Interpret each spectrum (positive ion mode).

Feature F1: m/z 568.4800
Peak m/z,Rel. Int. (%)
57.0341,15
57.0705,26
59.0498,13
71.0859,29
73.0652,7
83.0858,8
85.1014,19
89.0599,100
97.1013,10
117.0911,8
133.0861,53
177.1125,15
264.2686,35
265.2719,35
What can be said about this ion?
Composition C30H66NO8+; not identified further. Elutes at 330 s.
Fragment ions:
264.2686 = C18H34N+
117.0911 = C6H13O2+
97.1013 = C7H13+
85.1014 = C6H13+
83.0858 = C6H11+
73.0652 = C4H9O+
71.0859 = C5H11+
59.0498 = C3H7O+
57.0705 = C4H9+
57.0341 = C3H5O+

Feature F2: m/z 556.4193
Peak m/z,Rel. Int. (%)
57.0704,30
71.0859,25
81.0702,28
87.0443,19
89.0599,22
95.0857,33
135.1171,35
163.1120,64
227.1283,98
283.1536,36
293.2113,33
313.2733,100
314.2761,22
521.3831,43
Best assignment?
Ion C31H58NO7+, likely [M+NH4]+ of C31H54O7; structure open. Elutes at 332 s.
Fragment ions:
521.3831 = C31H53O6+ (loss of H2O + NH3)
313.2733 = C19H37O3+
293.2113 = C18H29O3+
283.1536 = C15H23O5+
227.1283 = C12H19O4+
163.1120 = C11H15O+
135.1171 = C10H15+
95.0857 = C7H11+
87.0443 = C4H7O2+
81.0702 = C6H9+
71.0859 = C5H11+
57.0704 = C4H9+

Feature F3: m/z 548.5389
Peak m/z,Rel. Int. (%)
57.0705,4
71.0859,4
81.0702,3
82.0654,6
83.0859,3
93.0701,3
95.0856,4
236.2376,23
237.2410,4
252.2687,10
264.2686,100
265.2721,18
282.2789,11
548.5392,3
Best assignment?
Lipid: Cer 18:1;O2/18:0 (C36H71NO3, [M+H-H2O]+). Elutes at 335 s.
Fragment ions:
548.5392 = C36H70NO2+ (precursor)
282.2789 = C18H36NO+
264.2686 = C18H34N+
252.2687 = C17H34N+
236.2376 = C16H30N+
82.0654 = C5H8N+
57.0705 = C4H9+

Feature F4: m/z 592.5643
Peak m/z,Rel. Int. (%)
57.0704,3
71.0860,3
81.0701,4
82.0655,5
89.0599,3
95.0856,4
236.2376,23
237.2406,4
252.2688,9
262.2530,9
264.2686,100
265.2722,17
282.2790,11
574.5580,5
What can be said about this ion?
Level 3: Cer 18:1;O2/20:1 | C38H73NO3 | [M+H]+. Double-bond positions are not determined. Elutes at 337 s.
Fragment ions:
574.5580 = C38H72NO2+ (loss of H2O)
282.2790 = C18H36NO+
264.2686 = C18H34N+
262.2530 = C18H32N+
252.2688 = C17H34N+
236.2376 = C16H30N+
82.0655 = C5H8N+

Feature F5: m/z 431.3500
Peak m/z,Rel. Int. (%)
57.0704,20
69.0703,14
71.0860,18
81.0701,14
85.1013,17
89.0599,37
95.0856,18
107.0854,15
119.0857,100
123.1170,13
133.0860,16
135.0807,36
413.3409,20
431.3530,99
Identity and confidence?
Ion C28H47O3+, likely [M+H]+ of C28H46O3; structure open. Elutes at 338 s.
Fragment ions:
431.3530 = C28H47O3+ (precursor)
413.3409 = C28H45O2+ (loss of H2O)
135.0807 = C9H11O+
123.1170 = C9H15+
119.0857 = C9H11+
107.0854 = C8H11+
95.0856 = C7H11+
85.1013 = C6H13+
81.0701 = C6H9+
71.0860 = C5H11+
69.0703 = C5H9+
57.0704 = C4H9+

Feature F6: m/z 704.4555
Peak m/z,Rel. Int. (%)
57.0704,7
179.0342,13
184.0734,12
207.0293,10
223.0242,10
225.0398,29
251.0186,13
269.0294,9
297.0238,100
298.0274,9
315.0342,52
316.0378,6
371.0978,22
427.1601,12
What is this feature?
No confident match or formula. Elutes at 338 s.

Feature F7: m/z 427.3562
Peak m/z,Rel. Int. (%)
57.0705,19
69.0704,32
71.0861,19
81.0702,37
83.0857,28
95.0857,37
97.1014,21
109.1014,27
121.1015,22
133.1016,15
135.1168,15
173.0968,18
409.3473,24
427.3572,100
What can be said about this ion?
Composition C29H47O2+; not identified further. Class: Steroids and steroid derivatives. Elutes at 340 s.
Fragment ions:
427.3572 = C29H47O2+ (precursor)
409.3473 = C29H45O+ (loss of H2O)
173.0968 = C12H13O+
135.1168 = C10H15+
133.1016 = C10H13+
121.1015 = C9H13+
109.1014 = C8H13+
97.1014 = C7H13+
95.0857 = C7H11+
83.0857 = C6H11+
81.0702 = C6H9+
71.0861 = C5H11+
69.0704 = C5H9+
57.0705 = C4H9+

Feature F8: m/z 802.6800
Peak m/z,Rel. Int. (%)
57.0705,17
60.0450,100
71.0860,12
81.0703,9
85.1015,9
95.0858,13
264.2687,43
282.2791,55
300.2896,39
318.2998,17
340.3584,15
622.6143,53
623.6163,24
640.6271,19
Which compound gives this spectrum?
Ion C46H92NO9+, likely [M+H]+ of C46H91NO9; structure open. Class: Fatty Acyls. Elutes at 342 s.
Fragment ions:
640.6271 = C40H82NO4+
622.6143 = C40H80NO3+
340.3584 = C22H46NO+
318.2998 = C18H40NO3+
300.2896 = C18H38NO2+
282.2791 = C18H36NO+
264.2687 = C18H34N+
95.0858 = C7H11+
85.1015 = C6H13+
81.0703 = C6H9+
71.0860 = C5H11+
60.0450 = C2H6NO+
57.0705 = C4H9+

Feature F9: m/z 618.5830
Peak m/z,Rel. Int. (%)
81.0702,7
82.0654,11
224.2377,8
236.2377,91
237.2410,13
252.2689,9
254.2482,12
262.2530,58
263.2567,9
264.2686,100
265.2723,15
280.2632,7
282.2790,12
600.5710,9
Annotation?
Level 3: Cer 40:3;O2 | C40H75NO3 | [M+H]+. Elutes at 343 s.
Fragment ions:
600.5710 = C40H74NO2+ (loss of H2O)
282.2790 = C18H36NO+
280.2632 = C18H34NO+
264.2686 = C18H34N+
262.2530 = C18H32N+
254.2482 = C16H32NO+
252.2689 = C17H34N+
236.2377 = C16H30N+
224.2377 = C15H30N+
82.0654 = C5H8N+
81.0702 = C6H9+

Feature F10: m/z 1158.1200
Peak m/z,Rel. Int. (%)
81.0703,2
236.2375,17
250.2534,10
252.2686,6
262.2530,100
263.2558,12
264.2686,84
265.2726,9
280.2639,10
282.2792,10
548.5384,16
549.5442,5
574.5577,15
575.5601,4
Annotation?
Not annotated. Elutes at 344 s.

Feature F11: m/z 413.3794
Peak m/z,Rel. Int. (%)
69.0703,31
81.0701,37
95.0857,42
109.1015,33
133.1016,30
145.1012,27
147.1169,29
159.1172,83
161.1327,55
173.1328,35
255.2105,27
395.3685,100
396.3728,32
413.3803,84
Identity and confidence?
Level 3: related to the [M+H-H2O]+ ion of 7alpha-Hydroxycholesterol, CC(C)CCCC(C)C1CCC2C3C(O)C=C4CC(O)CCC4(C)C3CCC12C, with +C2H4 (+28.0313 Da). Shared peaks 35, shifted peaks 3. That gives C29H49O+. Elutes at 349 s.
Fragment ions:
413.3803 = C29H49O+ (precursor)
395.3685 = C29H47+ (loss of H2O)
255.2105 = C19H27+
173.1328 = C13H17+
161.1327 = C12H17+
159.1172 = C12H15+
147.1169 = C11H15+
145.1012 = C11H13+
133.1016 = C10H13+
109.1015 = C8H13+
95.0857 = C7H11+
81.0701 = C6H9+
69.0703 = C5H9+

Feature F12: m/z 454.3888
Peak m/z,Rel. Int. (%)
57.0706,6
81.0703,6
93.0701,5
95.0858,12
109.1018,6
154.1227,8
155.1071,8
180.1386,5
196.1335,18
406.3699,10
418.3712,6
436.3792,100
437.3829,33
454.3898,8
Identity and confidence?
Composition C27H52NO4+; not identified further. Elutes at 351 s.
Fragment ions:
454.3898 = C27H52NO4+ (precursor)
436.3792 = C27H50NO3+ (loss of H2O)
406.3699 = C26H48NO2+ (loss of CH4O2)
196.1335 = C11H18NO2+
180.1386 = C11H18NO+
155.1071 = C9H15O2+
154.1227 = C9H16NO+
109.1018 = C8H13+
95.0858 = C7H11+
93.0701 = C7H9+
81.0703 = C6H9+
57.0706 = C4H9+

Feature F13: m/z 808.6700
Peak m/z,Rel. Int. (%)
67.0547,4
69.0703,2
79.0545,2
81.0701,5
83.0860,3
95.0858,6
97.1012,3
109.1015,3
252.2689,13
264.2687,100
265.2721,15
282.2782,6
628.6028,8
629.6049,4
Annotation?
Fragments are those of a hexosylceramide. Mass fits HexCer 18:1;O2/24:2, C48H89NO8, as [M+H]+. Elutes at 351 s.
Fragment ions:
628.6028 = C42H78NO2+
282.2782 = C18H36NO+
264.2687 = C18H34N+
252.2689 = C17H34N+
95.0858 = C7H11+
81.0701 = C6H9+
67.0547 = C5H7+

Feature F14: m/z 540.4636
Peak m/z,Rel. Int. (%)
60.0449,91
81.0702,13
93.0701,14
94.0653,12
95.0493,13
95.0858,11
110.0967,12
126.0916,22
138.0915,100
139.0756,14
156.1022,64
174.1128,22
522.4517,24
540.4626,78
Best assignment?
Best ion formula, uncertain: C32H62NO5+. Another ion of the same compound would help confirm this. Elutes at 352 s.
Fragment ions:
540.4626 = C32H62NO5+ (precursor)
522.4517 = C32H60NO4+ (loss of H2O)
174.1128 = C8H16NO3+
156.1022 = C8H14NO2+
139.0756 = C8H11O2+
95.0858 = C7H11+
95.0493 = C6H7O+
93.0701 = C7H9+
81.0702 = C6H9+

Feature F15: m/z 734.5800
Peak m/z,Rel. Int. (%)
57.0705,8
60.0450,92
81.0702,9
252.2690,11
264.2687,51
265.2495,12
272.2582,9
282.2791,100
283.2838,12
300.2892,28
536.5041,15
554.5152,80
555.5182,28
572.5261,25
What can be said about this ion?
Ion C40H80NO10+, likely [M+H]+ of C40H79NO10; structure open. Elutes at 353 s.
Fragment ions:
572.5261 = C34H70NO5+
554.5152 = C34H68NO4+
536.5041 = C34H66NO3+
300.2892 = C18H38NO2+
282.2791 = C18H36NO+
272.2582 = C16H34NO2+
264.2687 = C18H34N+
252.2690 = C17H34N+
81.0702 = C6H9+
60.0450 = C2H6NO+
57.0705 = C4H9+

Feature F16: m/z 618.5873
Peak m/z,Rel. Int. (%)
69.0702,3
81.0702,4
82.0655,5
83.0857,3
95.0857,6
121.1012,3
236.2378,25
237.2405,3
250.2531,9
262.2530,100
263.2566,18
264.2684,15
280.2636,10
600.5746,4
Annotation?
Unassigned. Elutes at 353 s.

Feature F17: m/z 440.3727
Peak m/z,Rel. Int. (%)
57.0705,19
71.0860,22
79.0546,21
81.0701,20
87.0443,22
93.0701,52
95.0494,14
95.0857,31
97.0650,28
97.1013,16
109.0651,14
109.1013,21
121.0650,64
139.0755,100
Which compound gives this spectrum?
The ion is best explained as C26H50NO4+. Elutes at 354 s.
Fragment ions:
139.0755 = C8H11O2+
121.0650 = C8H9O+
109.1013 = C8H13+
109.0651 = C7H9O+
97.1013 = C7H13+
97.0650 = C6H9O+
95.0857 = C7H11+
95.0494 = C6H7O+
93.0701 = C7H9+
87.0443 = C4H7O2+
81.0701 = C6H9+
79.0546 = C6H7+
71.0860 = C5H11+
57.0705 = C4H9+

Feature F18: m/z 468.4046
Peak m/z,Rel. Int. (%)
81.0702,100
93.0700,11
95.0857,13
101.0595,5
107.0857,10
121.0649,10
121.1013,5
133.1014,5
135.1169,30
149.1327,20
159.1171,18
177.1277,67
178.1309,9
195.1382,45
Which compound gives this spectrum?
Ion C28H54NO4+, likely [M+NH4]+ of C28H50O4; structure open. Elutes at 355 s.
Fragment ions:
195.1382 = C12H19O2+
177.1277 = C12H17O+
159.1171 = C12H15+
149.1327 = C11H17+
135.1169 = C10H15+
133.1014 = C10H13+
121.1013 = C9H13+
121.0649 = C8H9O+
107.0857 = C8H11+
101.0595 = C5H9O2+
95.0857 = C7H11+
93.0700 = C7H9+
81.0702 = C6H9+

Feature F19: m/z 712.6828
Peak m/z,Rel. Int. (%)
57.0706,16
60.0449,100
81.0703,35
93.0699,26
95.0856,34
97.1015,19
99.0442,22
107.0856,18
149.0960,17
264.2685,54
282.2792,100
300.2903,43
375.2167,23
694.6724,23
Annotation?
Composition C44H90NO5+; not identified further. Class: Sphingolipids. Elutes at 357 s.
Fragment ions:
694.6724 = C44H88NO4+ (loss of H2O)
300.2903 = C18H38NO2+
282.2792 = C18H36NO+
264.2685 = C18H34N+
149.0960 = C10H13O+
107.0856 = C8H11+
99.0442 = C5H7O2+
97.1015 = C7H13+
95.0856 = C7H11+
93.0699 = C7H9+
81.0703 = C6H9+
60.0449 = C2H6NO+
57.0706 = C4H9+

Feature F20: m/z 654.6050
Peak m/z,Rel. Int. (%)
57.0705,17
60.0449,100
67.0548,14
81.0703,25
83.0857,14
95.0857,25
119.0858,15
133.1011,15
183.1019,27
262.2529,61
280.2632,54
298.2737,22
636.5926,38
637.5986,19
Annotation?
Composition C40H80NO5+; not identified further. Elutes at 360 s.
Fragment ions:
636.5926 = C40H78NO4+ (loss of H2O)
298.2737 = C18H36NO2+
280.2632 = C18H34NO+
262.2529 = C18H32N+
183.1019 = C10H15O3+
133.1011 = C10H13+
119.0858 = C9H11+
95.0857 = C7H11+
83.0857 = C6H11+
81.0703 = C6H9+
67.0548 = C5H7+
60.0449 = C2H6NO+
57.0705 = C4H9+

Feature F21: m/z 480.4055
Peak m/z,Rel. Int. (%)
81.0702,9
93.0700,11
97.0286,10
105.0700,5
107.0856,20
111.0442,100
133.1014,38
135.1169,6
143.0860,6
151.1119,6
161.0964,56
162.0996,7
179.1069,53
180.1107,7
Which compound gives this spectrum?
Ion C29H54NO4+, likely [M+NH4]+ of C29H50O4; structure open. Elutes at 360 s.
Fragment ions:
179.1069 = C11H15O2+
161.0964 = C11H13O+
151.1119 = C10H15O+
143.0860 = C11H11+
135.1169 = C10H15+
133.1014 = C10H13+
111.0442 = C6H7O2+
107.0856 = C8H11+
105.0700 = C8H9+
97.0286 = C5H5O2+
93.0700 = C7H9+
81.0702 = C6H9+

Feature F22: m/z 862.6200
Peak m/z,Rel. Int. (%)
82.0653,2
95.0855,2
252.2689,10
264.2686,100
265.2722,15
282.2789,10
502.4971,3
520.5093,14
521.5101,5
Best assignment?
Lipid Hex2Cer 18:1;O2/16:0 (C46H87NO13, [M+H]+), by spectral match. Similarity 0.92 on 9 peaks. Elutes at 362 s.
Fragment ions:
520.5093 = C34H66NO2+
502.4971 = C34H64NO+
282.2789 = C18H36NO+
264.2686 = C18H34N+
252.2689 = C17H34N+
95.0855 = C7H11+
82.0653 = C5H8N+

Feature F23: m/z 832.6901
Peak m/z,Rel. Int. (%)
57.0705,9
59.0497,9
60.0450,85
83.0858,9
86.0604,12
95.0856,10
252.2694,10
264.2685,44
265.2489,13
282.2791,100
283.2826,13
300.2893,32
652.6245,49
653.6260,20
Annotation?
Ion C47H94NO10+, likely [M+H]+ of C47H93NO10; structure open. Class: Sphingolipids. Elutes at 362 s.
Fragment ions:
652.6245 = C41H82NO4+
300.2893 = C18H38NO2+
282.2791 = C18H36NO+
264.2685 = C18H34N+
252.2694 = C17H34N+
95.0856 = C7H11+
86.0604 = C4H8NO+
83.0858 = C6H11+
60.0450 = C2H6NO+
59.0497 = C3H7O+
57.0705 = C4H9+

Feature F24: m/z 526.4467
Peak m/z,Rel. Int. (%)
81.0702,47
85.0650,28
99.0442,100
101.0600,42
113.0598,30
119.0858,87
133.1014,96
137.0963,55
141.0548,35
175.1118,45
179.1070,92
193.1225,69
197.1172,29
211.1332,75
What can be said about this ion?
Level 4: C31H60NO5+. Elutes at 364 s.
Fragment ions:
211.1332 = C12H19O3+
197.1172 = C11H17O3+
193.1225 = C12H17O2+
179.1070 = C11H15O2+
175.1118 = C12H15O+
141.0548 = C7H9O3+
137.0963 = C9H13O+
133.1014 = C10H13+
119.0858 = C9H11+
113.0598 = C6H9O2+
101.0600 = C5H9O2+
99.0442 = C5H7O2+
85.0650 = C5H9O+
81.0702 = C6H9+

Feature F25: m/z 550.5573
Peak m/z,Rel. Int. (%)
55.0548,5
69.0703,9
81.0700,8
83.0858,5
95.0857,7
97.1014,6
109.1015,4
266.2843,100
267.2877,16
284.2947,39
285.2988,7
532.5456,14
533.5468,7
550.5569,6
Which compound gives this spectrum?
Composition C36H72NO2+; not identified further. Elutes at 364 s.
Fragment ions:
550.5569 = C36H72NO2+ (precursor)
532.5456 = C36H70NO+ (loss of H2O)
284.2947 = C18H38NO+
266.2843 = C18H36N+
109.1015 = C8H13+
97.1014 = C7H13+
95.0857 = C7H11+
83.0858 = C6H11+
81.0700 = C6H9+
69.0703 = C5H9+
55.0548 = C4H7+

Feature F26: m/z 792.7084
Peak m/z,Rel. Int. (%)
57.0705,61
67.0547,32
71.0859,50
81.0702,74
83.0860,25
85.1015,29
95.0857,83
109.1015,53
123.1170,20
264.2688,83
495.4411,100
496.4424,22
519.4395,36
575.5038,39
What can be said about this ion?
Composition C49H94NO6+; not identified further. Elutes at 370 s.
Fragment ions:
575.5038 = C37H67O4+
519.4395 = C33H59O4+
495.4411 = C31H59O4+
264.2688 = C18H34N+
123.1170 = C9H15+
109.1015 = C8H13+
95.0857 = C7H11+
85.1015 = C6H13+
83.0860 = C6H11+
81.0702 = C6H9+
71.0859 = C5H11+
67.0547 = C5H7+
57.0705 = C4H9+

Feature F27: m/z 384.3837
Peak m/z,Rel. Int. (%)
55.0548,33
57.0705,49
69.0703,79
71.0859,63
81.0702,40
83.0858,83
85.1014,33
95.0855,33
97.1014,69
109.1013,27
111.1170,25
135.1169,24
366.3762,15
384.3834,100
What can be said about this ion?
Composition C24H50NO2+; not identified further. Elutes at 370 s.
Fragment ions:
384.3834 = C24H50NO2+ (precursor)
135.1169 = C10H15+
111.1170 = C8H15+
109.1013 = C8H13+
97.1014 = C7H13+
95.0855 = C7H11+
85.1014 = C6H13+
83.0858 = C6H11+
81.0702 = C6H9+
71.0859 = C5H11+
69.0703 = C5H9+
57.0705 = C4H9+
55.0548 = C4H7+

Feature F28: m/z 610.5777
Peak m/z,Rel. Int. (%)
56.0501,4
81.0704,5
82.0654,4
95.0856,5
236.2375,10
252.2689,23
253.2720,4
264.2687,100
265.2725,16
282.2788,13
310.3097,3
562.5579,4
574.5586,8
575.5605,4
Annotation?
Ion C38H76NO4+, likely [M+H]+ of C38H75NO4; structure open. Elutes at 370 s.
Fragment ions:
574.5586 = C38H72NO2+ (loss of 2 H2O)
282.2788 = C18H36NO+
264.2687 = C18H34N+
252.2689 = C17H34N+
236.2375 = C16H30N+
95.0856 = C7H11+
82.0654 = C5H8N+
81.0704 = C6H9+

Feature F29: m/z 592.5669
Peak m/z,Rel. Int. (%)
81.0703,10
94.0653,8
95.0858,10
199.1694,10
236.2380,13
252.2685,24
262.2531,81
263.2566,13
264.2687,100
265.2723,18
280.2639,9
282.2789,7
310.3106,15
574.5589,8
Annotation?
Level 3: Cer 38:2;O2 | C38H73NO3 | [M+H]+. Elutes at 371 s.
Fragment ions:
574.5589 = C38H72NO2+ (loss of H2O)
310.3106 = C20H40NO+
282.2789 = C18H36NO+
280.2639 = C18H34NO+
264.2687 = C18H34N+
262.2531 = C18H32N+
252.2685 = C17H34N+
236.2380 = C16H30N+
199.1694 = C12H23O2+
95.0858 = C7H11+
94.0653 = C6H8N+
81.0703 = C6H9+

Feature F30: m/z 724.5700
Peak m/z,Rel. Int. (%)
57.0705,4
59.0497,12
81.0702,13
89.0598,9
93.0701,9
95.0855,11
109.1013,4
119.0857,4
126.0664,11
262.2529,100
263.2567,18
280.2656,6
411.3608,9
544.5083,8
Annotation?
[M+H]+ of C42H77NO8. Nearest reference: HexCer 18:2;O2/18:1; the fit is partial. Elutes at 372 s.
Fragment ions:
544.5083 = C36H66NO2+
262.2529 = C18H32N+
119.0857 = C9H11+
109.1013 = C8H13+
95.0855 = C7H11+
93.0701 = C7H9+

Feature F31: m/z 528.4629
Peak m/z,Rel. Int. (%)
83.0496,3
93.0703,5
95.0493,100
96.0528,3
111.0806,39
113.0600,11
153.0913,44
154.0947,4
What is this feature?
Best ion formula, uncertain: C31H62NO5+. Another ion of the same compound would help confirm this. Elutes at 376 s.
Fragment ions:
153.0913 = C9H13O2+
113.0600 = C6H9O2+
111.0806 = C7H11O+
95.0493 = C6H7O+
93.0703 = C7H9+

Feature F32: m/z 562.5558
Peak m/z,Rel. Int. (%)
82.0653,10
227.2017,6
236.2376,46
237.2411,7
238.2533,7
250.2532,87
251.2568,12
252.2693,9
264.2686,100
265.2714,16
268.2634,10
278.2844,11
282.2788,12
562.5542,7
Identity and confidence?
Level 3: Cer 37:1;O2 | C37H73NO3 | [M+H-H2O]+. Elutes at 380 s.
Fragment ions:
562.5542 = C37H72NO2+ (precursor)
282.2788 = C18H36NO+
278.2844 = C19H36N+
268.2634 = C17H34NO+
264.2686 = C18H34N+
252.2693 = C17H34N+
250.2532 = C17H32N+
238.2533 = C16H32N+
236.2376 = C16H30N+
227.2017 = C14H27O2+
82.0653 = C5H8N+

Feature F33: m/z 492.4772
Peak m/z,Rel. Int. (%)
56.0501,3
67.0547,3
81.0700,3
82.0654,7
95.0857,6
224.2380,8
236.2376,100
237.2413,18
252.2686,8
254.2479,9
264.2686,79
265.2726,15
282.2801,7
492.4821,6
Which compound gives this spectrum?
[M+H-H2O]+ of Cer 32:1;O2, C32H63NO3 (rule-based lipid annotation). Elutes at 387 s.
Fragment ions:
492.4821 = C32H62NO2+ (precursor)
282.2801 = C18H36NO+
264.2686 = C18H34N+
254.2479 = C16H32NO+
252.2686 = C17H34N+
236.2376 = C16H30N+
224.2380 = C15H30N+
95.0857 = C7H11+
82.0654 = C5H8N+

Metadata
Organism: Homo sapiens
Acquired on: Q Exactive
Sample metadata: method: C18 reverse phase, positive ESI, Q Exactive; extract: ethanol-water (9:1); time: day 7; material: feces
Repository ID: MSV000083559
